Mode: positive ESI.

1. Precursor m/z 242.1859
84.0815,12[C5H10N+] 85.0402,3 86.0971,8[C5H12N+] 96.0812,3 112.0761,6[C6H10NO+] 113.1077,3 129.1022,6[C6H13N2O+] 141.1024,24[C7H13N2O+] 152.1435,3 169.0971,2 177.9560,3 197.1650,18[C11H21N2O+ (loss of CH3NO)] 225.1598,100[C12H21N2O2+ (loss of NH3)] 242.1864,77[C12H24N3O2+ (precursor)]
Assignment: Ion C12H24N3O2+, likely [M+H]+ of C12H23N3O2; structure open. Eluted at 2.1 min.
Chance of each structure for C12H23N3O2 [M+H]+: 40% 3-(4-aminobutyl)-6-(2-methylpropyl)piperazine-2,5-dione, CC(C)CC1NC(=O)C(CCCCN)NC1=O; 10% 3-(4-aminobutyl)-6-[(2S)-butan-2-yl]piperazine-2,5-dione, CCC(C)C1NC(=O)C(CCCCN)NC1=O (in silico); 50% something else

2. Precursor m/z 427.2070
122.0965,10[C8H12N+] 150.0914,4 154.0860,2 168.1019,23[C9H14NO2+] 196.0970,4 214.1073,100[C10H16NO4+]
Assignment: Composition C20H31N2O8+; not identified further. Eluted at 2.3 min.

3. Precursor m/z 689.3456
86.0606,12[C4H8NO+] 113.0713,7[C5H9N2O+] 114.0552,3 127.0868,6[C6H11N2O+] 128.0708,4[C6H10NO2+] 131.0816,12[C5H11N2O2+] 145.0972,6[C6H13N2O2+] 173.0922,5[C7H13N2O3+] 193.0972,2 195.1129,3 208.1080,3 210.1237,2 226.1187,5[C10H16N3O3+] 270.1447,6[C12H20N3O4+] 285.1557,34 303.1663,13 327.1661,8 345.1768,100
Assignment: Composition C28H49N8O12+; not identified further. Eluted at 3.0 min.

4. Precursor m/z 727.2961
98.9756,4 116.9862,4 181.0279,4 199.0391,3 225.0545,2 226.0497,6[C13H8NO3+] 236.0706,5[C15H10NO2+] 238.0496,3 263.0804,3 264.0663,2 278.0821,3 280.0594,5 281.0920,19 296.0890,3 298.0710,5[C16H12NO5+] 299.1031,9 305.0917,3 323.1027,15 341.1137,16 383.1238,100 401.1349,17 727.2974,10[C30H53N2O14P2+ (precursor)]
Assignment: Level 4: C30H53N2O14P2+. Eluted at 3.0 min.

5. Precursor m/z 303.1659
82.0656,4[C5H8N+] 85.0766,8[C4H9N2+] 86.0606,100[C4H8NO+] 113.0713,18[C5H9N2O+] 114.0553,30[C5H8NO2+] 116.0710,3 127.0868,64[C6H11N2O+] 128.0708,37[C6H10NO2+] 131.0816,88[C5H11N2O2+] 145.0972,49[C6H13N2O2+] 173.0920,17[C7H13N2O3+] 191.1030,4 192.1132,5[C10H14N3O+] 195.1129,14[C10H15N2O2+] 208.1074,3 210.1236,5[C10H16N3O2+ (loss of C2H7NO3)] 211.1078,3 226.1189,3 228.1340,9[C10H18N3O3+ (loss of C2H5NO2)] 270.1443,4 285.1556,40[C12H21N4O4+ (loss of H2O)] 303.1664,38[C12H23N4O5+ (precursor)]
Assignment: Ion C12H23N4O5+, likely [M+H]+ of C12H22N4O5; structure open. Eluted at 3.1 min.
Chance of each structure for C12H22N4O5 [M+H]+: 23% CC(=O)N(O)CCCC(N)C(=O)NC1CCCN(O)C1=O (in silico); 77% something else

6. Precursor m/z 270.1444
84.0814,4[C5H10N+] 98.0601,11[C5H8NO+] 100.0760,6[C5H10NO+] 125.0712,9[C6H9N2O+] 155.0822,6[C7H11N2O2+] 165.0654,6[C8H9N2O2+] 167.0812,7[C8H11N2O2+] 167.1182,17[C9H15N2O+] 183.0319,5 193.0969,11[C10H13N2O2+ (loss of C2H7NO2)] 195.1127,89[C10H15N2O2+ (loss of C2H5NO2)] 210.1237,29[C10H16N3O2+ (loss of C2H4O2)] 211.0158,5 219.8358,5 228.1350,10[C10H18N3O3+ (loss of C2H2O)] 237.8477,4 270.1447,100[C12H20N3O4+ (precursor)]
Assignment: Level 4: C12H20N3O4+. Eluted at 3.1 min.

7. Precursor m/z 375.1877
77.8837,2 77.8951,2 77.8991,3 91.0870,3 100.0762,14[C5H10NO+] 115.0870,4 116.0709,75[C5H10NO2+] 128.0348,3 133.0973,100[C5H13N2O2+] 141.0657,2 154.0500,2 155.0820,3 168.0655,44[C8H10NO3+] 183.0764,18[C8H11N2O3+] 184.0606,3 201.0870,42[C8H13N2O4+] 243.0976,42[C10H15N2O5+] 375.1873,10[C15H27N4O7+ (precursor)]
Assignment: Ion C15H27N4O7+, likely [M+H]+ of C15H26N4O7; structure open. Eluted at 3.7 min.
Chance of each structure for C15H26N4O7 [M+H]+: 22% CC(=O)N(O)CCCNC(=O)CC(=O)CC(=O)NCCCN(O)C(C)=O (in silico); 78% something else

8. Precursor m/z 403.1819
116.0709,12[C5H10NO2+] 133.0973,9[C5H13N2O2+] 169.0608,7[C7H9N2O3+] 178.0498,12[C9H8NO3+] 193.0609,100[C9H9N2O3+] 195.0765,6[C9H11N2O3+] 210.0874,6[C9H12N3O3+] 211.0714,39[C9H11N2O4+] 213.0872,8[C9H13N2O4+] 228.0980,8[C9H14N3O4+] 235.0713,11 246.1084,9[C9H16N3O5+] 253.0818,7[C11H13N2O5+] 288.1189,5[C11H18N3O6+] 310.1390,5[C14H20N3O5+ (loss of C2H7NO3)] 325.1505,18[C14H21N4O5+ (loss of C2H6O3)] 328.1504,8[C14H22N3O6+ (loss of C2H5NO2)] 343.1612,32[C14H23N4O6+ (loss of C2H4O2)] 361.1717,42[C14H25N4O7+ (loss of C2H2O)] 367.1614,5[C16H23N4O6+ (loss of 2 H2O)] 385.1718,11[C16H25N4O7+ (loss of H2O)] 403.1824,74[C16H27N4O8+ (precursor)]
Assignment: Ion C16H27N4O8+, likely [M+H]+ of C16H26N4O8; structure open. Eluted at 4.1 min.
Chance of each structure: 50% CC(=O)N(O)CCCNC(=O)CC1(O)CC(=O)N(CCCN(O)C(C)=O)C1=O as [M+H]+; 25% Schizokinen, CC(=O)N(O)CCCNC(=O)CC(O)(CC(=O)NCCCN(O)C(C)=O)C(=O)O as [M+H-H2O]+; 25% something else

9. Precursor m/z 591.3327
84.0814,28[C5H10N+] 88.0763,43[C4H10NO+] 100.0397,12[C4H6NO2+] 102.0919,9[C5H12NO+] 105.1025,13[C4H13N2O+] 140.0706,14[C7H10NO2+] 151.0865,12[C8H11N2O+] 154.0864,23[C8H12NO2+] 165.1025,10[C9H13N2O+] 169.0969,10[C8H13N2O2+] 170.0813,34[C8H12NO3+] 187.1078,87[C8H15N2O3+] 188.0919,28[C8H14NO4+] 201.1235,64[C9H17N2O3+] 269.1131,33[C12H17N2O5+] 283.1287,11[C13H19N2O5+] 287.1236,60 301.1391,15[C13H21N2O6+] 305.2183,41[C13H29N4O4+] 387.2242,17 491.3187,74[C21H43N6O7+] 591.3351,100[C25H47N6O10+ (precursor)]
Assignment: Ion C25H47N6O10+, likely [M+H]+ of C25H46N6O10; structure open. Eluted at 4.1 min.
Chance of each structure for C25H46N6O10 [M+H]+: 17% NCCCCN(O)C(=O)CCC(O)=NCCCCCN(O)C(=O)CCC(O)=NCCCCN(O)C(=O)CCC(=O)O (in silico); 83% something else

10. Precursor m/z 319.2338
84.0450,2 84.0814,33[C5H10N+] 85.0891,4 100.0398,26[C4H6NO2+] 102.0918,44[C5H12NO+] 112.0396,5[C5H6NO2+] 119.1182,14[C5H15N2O+] 122.0966,4 137.1074,6[C8H13N2+] 138.0914,7[C8H12NO+] 140.0706,3 154.0863,13[C8H12NO2+] 165.1022,13[C9H13N2O+] 168.1020,3 201.1234,100[C9H17N2O3+] 219.1340,3 301.1397,2 319.2339,64[C14H31N4O4+ (precursor)]
Assignment: Ion C14H31N4O4+, likely [M+H]+ of C14H30N4O4; structure open. Eluted at 4.2 min.
Chance of each structure for C14H30N4O4 [M+H]+: 17% NCCCCCN(O)C(=O)CCC(=O)NCCCCCNO (in silico); 4% NCCCCCN(O)C(=O)CCC(=O)N(O)CCCCCN (in silico); 79% something else

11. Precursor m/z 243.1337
76.0399,5[C2H6NO2+] 84.0814,27[C5H10N+] 88.0399,10[C3H6NO2+] 100.0398,15[C4H6NO2+] 102.0918,100[C5H12NO+] 112.0396,3 122.0966,2 137.1075,4[C8H13N2+] 138.0915,5[C8H12NO+] 144.1019,70[C7H14NO2+ (loss of C4H5NO2)] 154.0862,9[C8H12NO2+ (loss of C3H7NO2)] 165.1022,10[C9H13N2O+ (loss of C2H6O3)] 201.1234,95[C9H17N2O3+ (loss of C2H2O)] 243.1340,25[C11H19N2O4+ (precursor)]
Assignment: Composition C11H19N2O4+; not identified further. Eluted at 4.2 min.

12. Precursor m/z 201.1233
84.0450,16[C4H6NO+] 84.0814,63[C5H10N+] 100.0398,100[C4H6NO2+] 102.0918,19[C5H12NO+ (loss of C4H5NO2)] 112.0396,21[C5H6NO2+ (loss of C4H11NO)] 120.0811,6[C8H10N+ (loss of CH7NO3)] 122.0966,8[C8H12N+ (loss of CH5NO3)] 128.9509,14 129.9530,10 135.9462,5 137.1075,18[C8H13N2+ (loss of CH2O2 + H2O)] 138.0913,17[C8H12NO+ (loss of CH5NO2)] 140.0707,10[C7H10NO2+ (loss of C2H7NO)] 146.9613,5 147.9624,4 154.0863,26[C8H12NO2+ (loss of CH5NO)] 155.9748,9 159.9641,6 165.1023,25[C9H13N2O+ (loss of 2 H2O)] 168.1020,9 177.9565,10 201.1235,98[C9H17N2O3+ (precursor)]
Assignment: Composition C9H17N2O3+; not identified further. Eluted at 4.3 min.

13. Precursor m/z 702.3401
86.0606,98[C4H8NO+] 113.0713,23[C5H9N2O+] 114.0551,14[C5H8NO2+] 127.0867,28[C6H11N2O+] 128.0708,48[C6H10NO2+] 129.0664,9[C5H9N2O2+] 131.0816,77[C5H11N2O2+] 145.0974,21[C6H13N2O2+] 171.0764,17[C7H11N2O3+] 173.0921,36[C7H13N2O3+] 188.1029,34[C7H14N3O3+] 228.0978,10[C9H14N3O4+] 230.1128,19[C9H16N3O4+] 285.1562,13 287.1350,16 301.1511,19 345.1767,18 358.1722,24 402.1995,12 530.2571,21 684.3300,8[C28H46N9O11+ (loss of H2O)] 702.3420,100[C28H48N9O12+ (precursor)]
Assignment: Ion C28H48N9O12+, likely [M+H]+ of C28H47N9O12; structure open. Eluted at 4.3 min.
Chance of each structure for C28H47N9O12 [M+H]+: 15% CC(=O)N(O)CCCC1NC(=O)CNC(=O)CNC(=O)C(C)NC(=O)C(CCCN(O)C(C)=O)NC(=O)C(CCCN(O)C(C)=O)NC1=O (in silico); 5% CC(=O)N(O)CCCC1N=C(O)CN=C(O)C(C)N=C(O)CN=C(O)C(CCCN(O)C(C)=O)N=C(O)C(CCCN(O)C(C)=O)N=C1O; 80% something else

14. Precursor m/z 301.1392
82.0658,4 84.0450,6[C4H6NO+] 84.0814,85[C5H10N+] 86.0970,4[C5H12N+] 100.0398,55[C4H6NO2+] 101.0238,18[C4H5O3+] 102.0918,84[C5H12NO+] 112.0396,9[C5H6NO2+] 116.0345,11[C4H6NO3+] 122.0967,5[C8H12N+] 128.0344,9[C5H6NO3+] 137.1074,10[C8H13N2+] 138.0914,12[C8H12NO+] 154.0863,25[C8H12NO2+] 165.1022,35[C9H13N2O+] 168.1019,13[C9H14NO2+] 183.1129,9[C9H15N2O2+] 184.0969,61[C9H14NO3+] 201.1234,100[C9H17N2O3+] 202.1075,11[C9H16NO4+ (loss of C4H5NO2)] 283.1288,52[C13H19N2O5+ (loss of H2O)] 301.1394,37[C13H21N2O6+ (precursor)]
Assignment: Composition C13H21N2O6+; not identified further. Eluted at 4.3 min.

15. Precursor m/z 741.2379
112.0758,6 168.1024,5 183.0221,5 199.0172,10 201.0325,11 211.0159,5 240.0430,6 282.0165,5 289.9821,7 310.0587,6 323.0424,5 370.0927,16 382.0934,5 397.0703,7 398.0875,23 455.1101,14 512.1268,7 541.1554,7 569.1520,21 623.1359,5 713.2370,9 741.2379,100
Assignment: No annotation. Eluted at 4.3 min.

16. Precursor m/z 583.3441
82.0630,2[C3H9NNa+] 84.0814,3[C5H10N+] 86.0967,2[C5H12N+] 106.0631,3[C5H9NNa+] 118.9396,2 128.9248,2 129.1027,2[C6H13N2O+] 183.1105,12[C7H16N2NaO2+] 274.7282,2 283.1264,12 383.2271,8 483.2436,15[C20H36N4NaO8+] 583.3434,100[C25H48N6NaO8+ (precursor)]
Assignment: deferoxamine, CC(=O)N(O)CCCCCNC(=O)CCC(=O)N(O)CCCCCNC(=O)CCC(=O)N(O)CCCCCN or a close isomer (C25H48N6O8, [M+Na]+). Eluted at 4.3 min.
Chance of each structure for C25H48N6O8 [M+Na]+: 34% deferoxamine, CC(=O)N(O)CCCCCNC(=O)CCC(=O)N(O)CCCCCNC(=O)CCC(=O)N(O)CCCCCN; 10% CCCC(CNC(=O)CCC(=O)N(O)CCCCCN)N(O)C(=O)CCC(=O)NCCCCCN(O)C(C)=O; 9% CCC(=O)N(C(=O)N(O)CCCCCN)C(CC)CCN(O)C(=O)CCC(=O)NCCCCCN(O)C(C)=O; 8% CC(=O)ONCCCCCNC(=O)CCC(=O)N(O)CCCCCNC(=O)CCC(=O)N(O)CCCCCN; 39% something else

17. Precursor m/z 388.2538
84.0814,3 87.0447,4 89.0603,100[C4H9O2+ (*CCOCCO)] 131.0709,2 133.0861,69[C6H13O3+ (*CCOCCOCCO)] 177.1122,16[C8H17O4+ (*CCOCCOCCOCCO)] 221.1389,3 283.1753,4[C12H27O7+ (*OCCOCCOCCOCCOCCOCCO)] 371.2277,33[C16H35O9+ (loss of NH3)] 371.2720,2
Assignment: Octaethylene glycol, OCCOCCOCCOCCOCCOCCOCCOCCO; C16H34O9, [M+NH4]+. No standard was run. Eluted at 4.5 min.
Chance of each structure for C16H34O9 [M+NH4]+: 91% Octaethylene glycol, OCCOCCOCCOCCOCCOCCOCCOCCO; 9% something else

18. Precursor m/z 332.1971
84.0813,3[C5H10N+] 86.0971,6[C5H12N+] 119.0607,68[C7H7N2+] 130.0865,2 133.0759,3[C8H9N2+] 285.8529,5 286.1916,6[C17H24N3O+ (loss of CH2O2)] 308.8682,4 308.9013,3 332.1967,100[C18H26N3O3+ (precursor)]
Assignment: Composition C18H26N3O3+; not identified further. Eluted at 4.6 min.

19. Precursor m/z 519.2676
77.9023,2 77.9066,3 84.0814,20[C5H10N+] 100.0398,12[C4H6NO2+] 102.0917,19[C5H12NO+] 137.1071,3 138.0913,5[C8H12NO+] 154.0859,10[C8H12NO2+] 165.1021,10[C9H13N2O+] 168.1021,4[C9H14NO2+] 183.1135,4[C9H15N2O2+] 184.0969,15[C9H14NO3+] 201.1233,63[C9H17N2O3+] 202.1073,2 219.1337,10[C9H19N2O4+] 283.1286,29[C13H19N2O5+] 301.1393,100[C13H21N2O6+]
Assignment: Ion C22H39N4O10+, likely [M+H]+ of C22H38N4O10; structure open. Eluted at 4.8 min.
Chance of each structure for C22H38N4O10 [M+H]+: 22% O=C(O)CCC(=O)NCCCCCN(O)C(=O)CCC(=O)NCCCCCN(O)C(=O)CCC(=O)O (in silico); 78% something else

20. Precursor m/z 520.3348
77.8969,2 77.9020,3 77.9061,2 84.0813,5 87.0447,9[C4H7O2+] 89.0602,100[C4H9O2+] 102.0918,4 131.0704,3 133.0861,68[C6H13O3+] 165.1024,3 177.1122,17[C8H17O4+] 201.1239,9 202.1269,5 219.1348,2 221.1384,5[C10H21O5+] 283.1301,3 283.1755,2 284.1322,5 301.1396,12 302.1423,15 503.3077,15[C22H47O12+ (loss of NH3)] 520.3371,2[C22H50NO12+ (precursor)]
Assignment: Composition C22H50NO12+; not identified further. Eluted at 4.8 min.

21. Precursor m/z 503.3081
77.8951,2 77.9004,3 77.9050,4 77.9090,2 84.0815,2 86.0968,3 87.0446,10[C4H7O2+] 89.0603,100[C4H9O2+ (*CCOCCO)] 131.0706,3[C6H11O3+] 133.0861,54[C6H13O3+ (*CCOCCOCCO)] 138.0583,2 177.1123,12[C8H17O4+ (*CCOCCOCCOCCO)] 201.1232,3 221.1393,2[C10H21O5+ (*CCOCCOCCOCCOCCO)]
Assignment: [M+H]+, C22H46O12, OCCOCCOCCOCCOCCOCCOCCOCCOCCOCCOCCO, undecaethylene glycol [level 2]. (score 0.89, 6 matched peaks) May be an in-source fragment of scan 20. Eluted at 4.9 min.

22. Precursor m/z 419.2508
77.9055,4 77.9109,6 77.9152,8 84.0814,35[C5H10N+] 100.0398,30[C4H6NO2+] 102.0918,28[C5H12NO+] 112.0396,4[C5H6NO2+] 119.1187,5[C5H15N2O+] 137.1071,7[C8H13N2+] 138.0916,7[C8H12NO+] 154.0865,18[C8H12NO2+] 164.1852,3 165.1028,14[C9H13N2O+] 180.9427,3 201.1235,100[C9H17N2O3+] 219.1340,65[C9H19N2O4+] 277.2974,4 301.1398,8[C13H21N2O6+] 311.6731,8 319.2336,10[C14H31N4O4+] 376.3533,3 419.2491,42[C18H35N4O7+ (precursor)]
Assignment: Ion C18H35N4O7+, likely [M+H]+ of C18H34N4O7; structure open. Eluted at 5.1 min.
Chance of each structure for C18H34N4O7 [M+H]+: 50% bisucaberin B, NCCCCCN(O)C(=O)CCC(=O)NCCCCCN(O)C(=O)CCC(=O)O; 50% something else

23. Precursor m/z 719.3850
77.9226,5 84.0813,27[C5H10N+] 100.0398,15[C4H6NO2+] 102.0917,14[C5H12NO+] 137.1071,7[C8H13N2+] 138.0915,7[C8H12NO+] 154.0859,12[C8H12NO2+] 165.1021,16[C9H13N2O+] 168.1021,6[C9H14NO2+] 183.1128,10[C9H15N2O2+] 184.0970,17[C9H14NO3+] 201.1233,100[C9H17N2O3+] 202.1085,4 207.0638,4 219.1340,39[C9H19N2O4+] 283.1293,46 301.1052,7[C13H13N6O3+] 301.1393,92 311.6867,7 401.2389,13 419.2497,54[C18H35N4O7+] 501.2558,16
Assignment: Ion C31H55N6O13+, likely [M+H]+ of C31H54N6O13; structure open. Eluted at 5.2 min.
Chance of each structure for C31H54N6O13 [M+H]+: 16% O=C(O)CCC(=O)NCCCCCN(O)C(=O)CCC(=O)NCCCCCN(O)C(=O)CCC(=O)NCCCCCN(O)C(=O)CCC(=O)O (in silico); 84% something else

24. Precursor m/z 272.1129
94.0656,2 122.0965,3 138.0550,100[C7H8NO2+] 150.0913,5[C9H12NO+] 151.0754,2 166.0863,3 168.1019,6[C9H14NO2+] 180.1019,21[C10H14NO2+ (loss of C2H4O4)] 184.0604,62[C8H10NO4+ (loss of C4H8O2)] 208.0967,5[C11H14NO3+ (loss of CH2O2 + H2O)] 212.0915,3 226.1073,95[C11H16NO4+ (loss of CH2O2)]
Assignment: Ion C12H18NO6+, likely [M+H]+ of C12H17NO6; structure open. Eluted at 5.5 min.

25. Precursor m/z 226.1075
94.0656,5[C6H8N+] 138.0550,100[C7H8NO2+ (loss of C4H8O2)] 166.0861,3 180.1019,15[C10H14NO2+ (loss of CH2O2)] 184.0605,22[C8H10NO4+ (loss of C3H6)] 226.1073,9[C11H16NO4+ (precursor)]
Assignment: Composition C11H16NO4+; not identified further. Eluted at 5.6 min.

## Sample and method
MS platform: Q Exactive
Run details: treatment: no iron added; run type: standard; ph: 2; material: siderophore standard mixture
Data set: Iron titration into siderophore standards - negative ionization
